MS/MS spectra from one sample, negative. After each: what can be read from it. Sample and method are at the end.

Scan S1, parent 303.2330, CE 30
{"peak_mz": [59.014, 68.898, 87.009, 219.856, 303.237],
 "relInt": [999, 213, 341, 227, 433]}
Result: The ion is C20H31O2-. Possibly formed in the source. Confidence 0.95. Elutes at 743 s.
Peak formulas, by exact mass: 303.237 = C20H31O2- (precursor) | 59.014 = C2H3O2-

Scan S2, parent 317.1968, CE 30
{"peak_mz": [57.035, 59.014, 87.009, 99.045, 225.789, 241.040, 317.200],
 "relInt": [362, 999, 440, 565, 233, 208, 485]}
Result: The ion is C16H29O6-. Confidence 0.98. Elutes at 743 s.
Peak formulas, by exact mass: 317.200 = C16H29O6- (precursor) | 99.045 = C5H7O2- | 87.009 = C3H3O3- | 59.014 = C2H3O2- | 57.035 = C3H5O-

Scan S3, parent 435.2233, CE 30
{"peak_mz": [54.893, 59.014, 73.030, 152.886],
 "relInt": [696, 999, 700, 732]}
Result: The ion is C20H35O10-. Confidence 0.93. Elutes at 743 s.
Peak formulas, by exact mass: 73.030 = C3H5O2- | 59.014 = C2H3O2-

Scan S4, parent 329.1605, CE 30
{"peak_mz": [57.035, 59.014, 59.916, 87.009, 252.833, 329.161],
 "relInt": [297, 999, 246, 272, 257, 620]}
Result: The ion is C16H25O7-. Confidence 0.94. Elutes at 744 s.
Peak formulas, by exact mass: 329.161 = C16H25O7- (precursor) | 87.009 = C3H3O3- | 59.014 = C2H3O2- | 57.035 = C3H5O-

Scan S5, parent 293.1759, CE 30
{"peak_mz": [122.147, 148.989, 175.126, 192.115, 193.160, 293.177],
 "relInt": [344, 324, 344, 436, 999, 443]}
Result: The ion is C17H25O4-. Confidence 0.91. Elutes at 744 s.
Peak formulas, by exact mass: 293.177 = C17H25O4- (precursor) | 193.160 = C13H21O- (loss of C4H4O3) | 192.115 = C12H16O2-•

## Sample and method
Organism: Caenorhabditis elegans
Instrument: Thermo Orbitrap ID-X Tribrid
Study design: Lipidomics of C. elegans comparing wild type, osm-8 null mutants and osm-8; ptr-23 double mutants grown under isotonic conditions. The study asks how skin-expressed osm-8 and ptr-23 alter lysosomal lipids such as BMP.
This injection: method: negative mode lipidomics, C18; medium: NGM plates with OP50, 51 mM NaCl; material: whole worms (day 1 adults); time: day 1 adult; genotype: wild type
Study: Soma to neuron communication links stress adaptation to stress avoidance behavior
